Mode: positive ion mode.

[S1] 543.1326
[543.1317] 100 [C21H28NaO15+ precursor]
[381.0786] 19 [C15H18NaO10+]
[382.0839] 3
[363.0689] 3 [C15H16NaO9+]
[383.0818] 3
[145.0524] 1
[365.1092] 1 [C14H21O11+]
[201.0183] 1
[364.0789] 1
[163.0573] 1
Result: Ion C21H28NaO15+, likely [M+Na]+ of C21H28O15; structure open. Estimated probability 0.93. tR 18 s.

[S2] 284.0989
[152.0569] 100 [C5H6N5O+]
[153.0416] 27 [C5H5N4O2+]
[135.0307] 11 [C5H3N4O+]
[136.0143] 8
[110.0351] 5 [C4H4N3O+]
[154.0258] 2
[207.0647] 2
Result: Ion C10H14N5O5+, likely [M+H]+ of C10H13N5O5; structure open. Likely class: Purine nucleosides. Estimated probability 0.99. tR 25 s.
Possible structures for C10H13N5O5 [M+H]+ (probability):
- Guanosine, Nc1nc2c(ncn2C2OC(CO)C(O)C2O)c(=O)[nH]1: 0.43
- not listed: 0.57

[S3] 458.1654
[164.0702] 100 [C9H10NO2+]
[147.0438] 44 [C9H7O2+]
[165.0776] 14
[148.0440] 6
[163.0373] 5
[165.0468] 4
Result: Ion formula C20H28NO11+; adduct and structure open. Likely class: Cinnamic acids and derivatives. Estimated probability 0.98. tR 42 s.

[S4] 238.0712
[146.0602] 100 [C9H8NO+]
[174.0553] 24 [C10H8NO2+]
[164.0693] 19
[136.0757] 18 [C8H10NO+]
[148.0387] 12 [C8H6NO2+]
[147.0654] 10
[119.0490] 8 [C8H7O+]
[118.0633] 6
[192.0672] 5
[149.0412] 5
Result: Ion C11H12NO5+, likely [M+H]+ of C11H11NO5; structure open. Estimated probability 0.97. tR 63 s.

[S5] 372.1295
[163.0391] 100
[135.0443] 16 [C8H7O2+]
[145.0284] 11 [C9H5O2+]
[273.0270] 10
[164.0426] 7
[117.0338] 4
[136.0485] 3
[255.0188] 3
[143.0012] 2
[231.0180] 2
Result: Ion C16H22NO9+, likely [M+NH4]+ of C16H18O9; structure open. Likely class: Cinnamic acids and derivatives. Estimated probability 0.97. tR 109 s.

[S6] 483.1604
[146.0608] 100 [C9H8NO+]
[188.0709] 70 [C11H10NO2+]
[216.0661] 29 [C12H10NO3+]
[174.0550] 28 [C10H8NO2+]
[321.1064] 22 [C12H19NO9+•]
[148.0583] 19
[102.0546] 16 [C4H8NO2+]
[147.0629] 9
[189.0736] 9
[303.0914] 9 [C9H19O11+]
Result: Ion C21H27N2O11+, likely [M+H]+ of C21H26N2O11; structure open. Estimated probability 0.97. tR 174 s.

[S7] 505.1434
[192.0663] 100 [C10H10NO3+]
[505.1445] 24 [C21H26N2NaO11+ precursor]
[503.2108] 17
[376.0993] 13
[174.0556] 11 [C10H8NO2+]
[193.0680] 10
[163.0402] 8
[148.0357] 8
[175.0583] 5
[146.0596] 3
Result: Ion C21H26N2NaO11+, likely [M+Na]+ of C21H26N2O11; structure open. This ion alone may not settle the call. Estimated probability 0.91. tR 177 s.

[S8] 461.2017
[149.0964] 100 [C10H13O+]
[107.0494] 34 [C7H7O+]
[167.1057] 16
[121.1027] 15
[121.0643] 14 [C8H9O+]
[109.0629] 13
[150.1007] 11
[145.0493] 11 [C6H9O4+]
[163.0399] 9
[168.1110] 8
Result: Ion formula C21H33O11+; adduct and structure open. Estimated probability 0.95. tR 195 s.

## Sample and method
Source given for the study: food metagenome
Mass spectrometer: maXis
Run details: method: C18 reverse phase UHPLC, ESI positive, Bruker maXis impact HD; food category: food_source_plant; material: Sunflower_seeds_hulled_unroasted_without_salt; setting: solid material, frozen; extract: ethanol-water (19:1)
Data set: GFOP - Food - Beverage - Data set 1
